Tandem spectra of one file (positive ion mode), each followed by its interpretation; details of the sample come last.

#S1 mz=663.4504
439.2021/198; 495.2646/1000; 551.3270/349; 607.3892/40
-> C42H63O4P, seen as [M+H]+. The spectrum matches Tris(2,4-di-tert-butylphenyl)phosphate, CC(C)(C)c1ccc(OP(=O)(Oc2ccc(C(C)(C)C)cc2C(C)(C)C)Oc2ccc(C(C)(C)C)cc2C(C)(C)C)c(C(C)(C)C)c1 (MSI level 2). Belongs to Organic phosphoric acids and derivatives. Elutes at 21.9 min.
Assigned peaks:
  439.2021: C26H32O4P+
  495.2646: C30H40O4P+
  551.3270: C34H48O4P+
  607.3892: C38H56O4P+

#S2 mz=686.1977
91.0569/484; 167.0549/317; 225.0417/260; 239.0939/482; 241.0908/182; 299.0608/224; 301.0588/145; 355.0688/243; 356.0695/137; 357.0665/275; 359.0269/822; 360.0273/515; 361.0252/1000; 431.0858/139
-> No confident match or formula. Elutes at 24.0 min.

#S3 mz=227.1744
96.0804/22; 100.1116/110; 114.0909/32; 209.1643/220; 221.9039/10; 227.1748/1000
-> C12H23N2O2+; most likely C12H22N2O2 as [M+H]+. No structure assigned. Elutes at 25.0 min.
Assigned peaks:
  96.0804: C6H10N+
  100.1116: C6H14N+
  114.0909: C6H12NO+
  209.1643: C12H21N2O+
  227.1748: C12H23N2O2+ precursor
Structure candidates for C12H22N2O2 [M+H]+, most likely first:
  1,8-diazacyclotetradeca-7,14-diene-7,14-diol, OC1=NCCCCCC(O)=NCCCCC1 (41%)
  1,8-diazacyclotetradecane-2,7-dione, O=C1CCCCC(=O)NCCCCCCN1 (11%)
  6-(3,4,5,6-tetrahydro-2H-azepin-7-ylamino)hexanoic acid, O=C(O)CCCCCNC1=NCCCCC1 (6%)
  not listed (42%)

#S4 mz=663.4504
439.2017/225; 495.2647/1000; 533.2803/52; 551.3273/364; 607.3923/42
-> Tris(2,4-di-tert-butylphenyl)phosphate, C42H63O4P, [M+H]+, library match (level 2). SMILES CC(C)(C)c1ccc(OP(=O)(Oc2ccc(C(C)(C)C)cc2C(C)(C)C)Oc2ccc(C(C)(C)C)cc2C(C)(C)C)c(C(C)(C)C)c1. Belongs to Organic phosphoric acids and derivatives. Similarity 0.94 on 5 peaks. Elutes at 22.3 min.
Assigned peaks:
  439.2017: C26H32O4P+
  495.2647: C30H40O4P+
  551.3273: C34H48O4P+

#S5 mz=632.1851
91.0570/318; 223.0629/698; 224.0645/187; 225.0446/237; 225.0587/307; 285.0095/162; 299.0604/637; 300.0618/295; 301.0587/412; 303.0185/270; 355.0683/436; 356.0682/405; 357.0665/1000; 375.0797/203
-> Not annotated. Elutes at 22.2 min.

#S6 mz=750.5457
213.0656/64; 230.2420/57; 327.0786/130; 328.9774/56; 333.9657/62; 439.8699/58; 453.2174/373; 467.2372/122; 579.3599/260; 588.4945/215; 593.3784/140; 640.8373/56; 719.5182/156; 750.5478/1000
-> No annotation. Elutes at 22.3 min.

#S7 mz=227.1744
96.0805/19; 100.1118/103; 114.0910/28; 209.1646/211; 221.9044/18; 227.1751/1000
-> Ion formula C12H23N2O2+; adduct and structure open. Elutes at 25.2 min.
Assigned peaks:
  96.0805: C6H10N+
  100.1118: C6H14N+
  114.0910: C6H12NO+
  209.1646: C12H21N2O+
  227.1751: C12H23N2O2+ precursor

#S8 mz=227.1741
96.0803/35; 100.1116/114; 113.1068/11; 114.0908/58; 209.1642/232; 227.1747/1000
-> C12H23N2O2+; most likely C12H22N2O2 as [M+H]+. No structure assigned. Elutes at 22.7 min.
Assigned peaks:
  96.0803: C6H10N+
  100.1116: C6H14N+
  113.1068: C6H13N2+
  114.0908: C6H12NO+
  209.1642: C12H21N2O+
  227.1747: C12H23N2O2+ precursor
Structure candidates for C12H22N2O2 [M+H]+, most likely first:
  1,8-diazacyclotetradeca-7,14-diene-7,14-diol, OC1=NCCCCCC(O)=NCCCCC1 (41%)
  1,8-diazacyclotetradecane-2,7-dione, O=C1CCCCC(=O)NCCCCCCN1 (11%)
  6-(3,4,5,6-tetrahydro-2H-azepin-7-ylamino)hexanoic acid, O=C(O)CCCCCNC1=NCCCCC1 (6%)
  not listed (42%)

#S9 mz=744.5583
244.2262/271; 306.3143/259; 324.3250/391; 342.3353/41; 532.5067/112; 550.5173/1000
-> C41H78NO10+; most likely C41H77NO10 as [M+H]+. No structure assigned. Class: Sphingolipids. Elutes at 22.2 min.
Assigned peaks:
  244.2262: C14H30NO2+
  306.3143: C21H40N+
  324.3250: C21H42NO+
  342.3353: C21H44NO2+
  532.5067: C35H66NO2+
  550.5173: C35H68NO3+
Structure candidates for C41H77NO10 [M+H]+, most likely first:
  CCCCCCCCCCCCC(O)C(=O)NC(COC1OC(C(=O)O)C(O)C(O)C1O)C(O)CCCCCCCCCC1CC1CCCCCC (50%)
  not listed (50%)

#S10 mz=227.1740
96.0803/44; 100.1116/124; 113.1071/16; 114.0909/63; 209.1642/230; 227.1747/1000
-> C12H23N2O2+; most likely C12H22N2O2 as [M+H]+. No structure assigned. Elutes at 23.2 min.
Assigned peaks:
  96.0803: C6H10N+
  100.1116: C6H14N+
  113.1071: C6H13N2+
  114.0909: C6H12NO+
  209.1642: C12H21N2O+
  227.1747: C12H23N2O2+ precursor
Structure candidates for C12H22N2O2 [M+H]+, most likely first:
  1,8-diazacyclotetradeca-7,14-diene-7,14-diol, OC1=NCCCCCC(O)=NCCCCC1 (41%)
  1,8-diazacyclotetradecane-2,7-dione, O=C1CCCCC(=O)NCCCCCCN1 (11%)
  6-(3,4,5,6-tetrahydro-2H-azepin-7-ylamino)hexanoic acid, O=C(O)CCCCCNC1=NCCCCC1 (6%)
  not listed (42%)

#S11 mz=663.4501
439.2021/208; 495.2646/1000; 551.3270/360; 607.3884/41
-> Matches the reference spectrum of Tris(2,4-di-tert-butylphenyl)phosphate. Formula C42H63O4P, ion [M+H]+, structure CC(C)(C)c1ccc(OP(=O)(Oc2ccc(C(C)(C)C)cc2C(C)(C)C)Oc2ccc(C(C)(C)C)cc2C(C)(C)C)c(C(C)(C)C)c1. Class: Organic phosphoric acids and derivatives. Elutes at 22.1 min.
Assigned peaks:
  439.2021: C26H32O4P+
  495.2646: C30H40O4P+
  551.3270: C34H48O4P+
  607.3884: C38H56O4P+

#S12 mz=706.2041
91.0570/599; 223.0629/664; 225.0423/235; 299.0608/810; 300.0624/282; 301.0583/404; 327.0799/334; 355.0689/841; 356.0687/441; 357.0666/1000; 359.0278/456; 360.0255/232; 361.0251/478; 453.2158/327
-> Unknown. Elutes at 22.8 min.

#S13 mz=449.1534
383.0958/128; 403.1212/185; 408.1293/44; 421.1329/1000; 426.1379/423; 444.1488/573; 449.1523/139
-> Not annotated. Elutes at 24.9 min.

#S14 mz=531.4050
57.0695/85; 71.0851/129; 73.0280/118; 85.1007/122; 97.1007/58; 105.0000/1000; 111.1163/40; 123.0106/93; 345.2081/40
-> Level 3: C30H58O5S | [M+H]+ | CCCCCCCCCCCCOC(=O)CCSCCC(=O)OCCCCCCC(O)CCCCC or isomer The spectrum does not place double bonds or branches. Class: Organic acids and derivatives > Carboxylic acids and derivatives. Elutes at 22.8 min.
Assigned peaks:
  71.0851: C5H11+
  73.0280: C3H5O2+
  85.1007: C6H13+
  97.1007: C7H13+
  105.0000: C3H5O2S+
  111.1163: C8H15+
  123.0106: C3H7O3S+
  345.2081: C18H33O4S+

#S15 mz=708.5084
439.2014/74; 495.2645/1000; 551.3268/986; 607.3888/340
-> Unassigned. Elutes at 21.9 min.

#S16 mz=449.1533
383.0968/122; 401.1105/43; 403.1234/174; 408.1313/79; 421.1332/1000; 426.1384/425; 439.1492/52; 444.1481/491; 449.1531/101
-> Unknown. Elutes at 24.9 min.

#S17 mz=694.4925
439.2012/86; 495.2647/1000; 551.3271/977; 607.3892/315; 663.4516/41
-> Unassigned. Elutes at 22.0 min.

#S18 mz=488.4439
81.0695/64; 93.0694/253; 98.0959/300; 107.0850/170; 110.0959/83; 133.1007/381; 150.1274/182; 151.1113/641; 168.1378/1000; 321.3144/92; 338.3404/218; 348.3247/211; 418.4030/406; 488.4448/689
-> Ion formula C32H58NO2+; adduct and structure open. Elutes at 22.7 min.
Assigned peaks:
  81.0695: C6H9+
  93.0694: C7H9+
  98.0959: C6H12N+
  107.0850: C8H11+
  110.0959: C7H12N+
  133.1007: C10H13+
  150.1274: C10H16N+
  151.1113: C10H15O+
  168.1378: C10H18NO+
  321.3144: C22H41O+
  338.3404: C22H44NO+
  348.3247: C23H42NO+
  418.4030: C28H52NO+
  488.4448: C32H58NO2+ precursor

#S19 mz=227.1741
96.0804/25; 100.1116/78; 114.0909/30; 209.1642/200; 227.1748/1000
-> C12H23N2O2+; most likely C12H22N2O2 as [M+H]+. No structure assigned. Elutes at 22.2 min.
Assigned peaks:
  96.0804: C6H10N+
  100.1116: C6H14N+
  114.0909: C6H12NO+
  209.1642: C12H21N2O+
  227.1748: C12H23N2O2+ precursor
Structure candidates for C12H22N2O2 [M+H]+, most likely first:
  1,8-diazacyclotetradeca-7,14-diene-7,14-diol, OC1=NCCCCCC(O)=NCCCCC1 (41%)
  1,8-diazacyclotetradecane-2,7-dione, O=C1CCCCC(=O)NCCCCCCN1 (11%)
  6-(3,4,5,6-tetrahydro-2H-azepin-7-ylamino)hexanoic acid, O=C(O)CCCCCNC1=NCCCCC1 (6%)
  not listed (42%)

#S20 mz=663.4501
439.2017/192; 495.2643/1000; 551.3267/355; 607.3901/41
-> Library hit: Tris(2,4-di-tert-butylphenyl)phosphate; C42H63O4P; [M+H]+; CC(C)(C)c1ccc(OP(=O)(Oc2ccc(C(C)(C)C)cc2C(C)(C)C)Oc2ccc(C(C)(C)C)cc2C(C)(C)C)c(C(C)(C)C)c1. Belongs to Organic acids and derivatives > Organic phosphoric acids and derivatives. Elutes at 22.2 min.
Assigned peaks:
  439.2017: C26H32O4P+
  495.2643: C30H40O4P+
  551.3267: C34H48O4P+
  607.3901: C38H56O4P+

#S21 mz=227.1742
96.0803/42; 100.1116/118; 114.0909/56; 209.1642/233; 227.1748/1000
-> Ion formula C12H23N2O2+; adduct and structure open. Elutes at 23.2 min.
Assigned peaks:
  96.0803: C6H10N+
  100.1116: C6H14N+
  114.0909: C6H12NO+
  209.1642: C12H21N2O+
  227.1748: C12H23N2O2+ precursor

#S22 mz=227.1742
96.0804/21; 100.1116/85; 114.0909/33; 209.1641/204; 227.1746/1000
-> Ion formula C12H23N2O2+; adduct and structure open. Elutes at 21.9 min.
Assigned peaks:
  96.0804: C6H10N+
  100.1116: C6H14N+
  114.0909: C6H12NO+
  209.1641: C12H21N2O+
  227.1746: C12H23N2O2+ precursor

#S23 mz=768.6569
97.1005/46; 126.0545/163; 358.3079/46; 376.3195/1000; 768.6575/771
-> Unassigned. Elutes at 22.9 min.

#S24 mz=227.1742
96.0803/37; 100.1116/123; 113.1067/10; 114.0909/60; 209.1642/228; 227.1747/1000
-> Ion formula C12H23N2O2+; adduct and structure open. Elutes at 23.0 min.
Assigned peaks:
  96.0803: C6H10N+
  100.1116: C6H14N+
  113.1067: C6H13N2+
  114.0909: C6H12NO+
  209.1642: C12H21N2O+
  227.1747: C12H23N2O2+ precursor

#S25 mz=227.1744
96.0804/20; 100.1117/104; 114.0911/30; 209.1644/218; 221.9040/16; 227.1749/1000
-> C12H23N2O2+; most likely C12H22N2O2 as [M+H]+. No structure assigned. Elutes at 25.2 min.
Assigned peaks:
  96.0804: C6H10N+
  100.1117: C6H14N+
  114.0911: C6H12NO+
  209.1644: C12H21N2O+
  227.1749: C12H23N2O2+ precursor
Structure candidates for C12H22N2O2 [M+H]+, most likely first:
  1,8-diazacyclotetradeca-7,14-diene-7,14-diol, OC1=NCCCCCC(O)=NCCCCC1 (41%)
  1,8-diazacyclotetradecane-2,7-dione, O=C1CCCCC(=O)NCCCCCCN1 (11%)
  6-(3,4,5,6-tetrahydro-2H-azepin-7-ylamino)hexanoic acid, O=C(O)CCCCCNC1=NCCCCC1 (6%)
  not listed (42%)

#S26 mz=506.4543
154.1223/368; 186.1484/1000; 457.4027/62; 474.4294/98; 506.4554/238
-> Ion formula C32H60NO3+; adduct and structure open. Elutes at 23.0 min.
Assigned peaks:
  154.1223: C9H16NO+
  186.1484: C10H20NO2+
  457.4027: C31H53O2+
  474.4294: C31H56NO2+
  506.4554: C32H60NO3+ precursor

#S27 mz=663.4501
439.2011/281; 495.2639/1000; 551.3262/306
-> Level 2: Tris(2,4-di-tert-butylphenyl)phosphate | C42H63O4P | [M+H]+ | CC(C)(C)c1ccc(OP(=O)(Oc2ccc(C(C)(C)C)cc2C(C)(C)C)Oc2ccc(C(C)(C)C)cc2C(C)(C)C)c(C(C)(C)C)c1. Belongs to Organic phosphoric acids and derivatives. Elutes at 22.4 min.
Assigned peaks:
  439.2011: C26H32O4P+
  495.2639: C30H40O4P+
  551.3262: C34H48O4P+

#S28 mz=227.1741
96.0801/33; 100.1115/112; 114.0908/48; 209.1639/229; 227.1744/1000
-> C12H23N2O2+; most likely C12H22N2O2 as [M+H]+. No structure assigned. Elutes at 22.3 min.
Assigned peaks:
  96.0801: C6H10N+
  100.1115: C6H14N+
  114.0908: C6H12NO+
  209.1639: C12H21N2O+
  227.1744: C12H23N2O2+ precursor
Structure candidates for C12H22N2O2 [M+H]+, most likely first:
  1,8-diazacyclotetradeca-7,14-diene-7,14-diol, OC1=NCCCCCC(O)=NCCCCC1 (41%)
  1,8-diazacyclotetradecane-2,7-dione, O=C1CCCCC(=O)NCCCCCCN1 (11%)
  6-(3,4,5,6-tetrahydro-2H-azepin-7-ylamino)hexanoic acid, O=C(O)CCCCCNC1=NCCCCC1 (6%)
  not listed (42%)

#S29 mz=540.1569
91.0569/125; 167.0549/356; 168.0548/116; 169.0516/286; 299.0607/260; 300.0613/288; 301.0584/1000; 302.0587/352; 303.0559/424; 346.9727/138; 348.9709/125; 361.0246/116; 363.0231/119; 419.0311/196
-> Unassigned. Elutes at 23.6 min.

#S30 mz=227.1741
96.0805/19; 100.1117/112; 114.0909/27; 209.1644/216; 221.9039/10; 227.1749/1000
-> C12H23N2O2+; most likely C12H22N2O2 as [M+H]+. No structure assigned. Elutes at 25.0 min.
Assigned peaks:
  96.0805: C6H10N+
  100.1117: C6H14N+
  114.0909: C6H12NO+
  209.1644: C12H21N2O+
  227.1749: C12H23N2O2+ precursor
Structure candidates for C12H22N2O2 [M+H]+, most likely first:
  1,8-diazacyclotetradeca-7,14-diene-7,14-diol, OC1=NCCCCCC(O)=NCCCCC1 (41%)
  1,8-diazacyclotetradecane-2,7-dione, O=C1CCCCC(=O)NCCCCCCN1 (11%)
  6-(3,4,5,6-tetrahydro-2H-azepin-7-ylamino)hexanoic acid, O=C(O)CCCCCNC1=NCCCCC1 (6%)
  not listed (42%)

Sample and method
Source given for the study: environmental samples
MS platform: LTQ Orbitrap Elite
Preparation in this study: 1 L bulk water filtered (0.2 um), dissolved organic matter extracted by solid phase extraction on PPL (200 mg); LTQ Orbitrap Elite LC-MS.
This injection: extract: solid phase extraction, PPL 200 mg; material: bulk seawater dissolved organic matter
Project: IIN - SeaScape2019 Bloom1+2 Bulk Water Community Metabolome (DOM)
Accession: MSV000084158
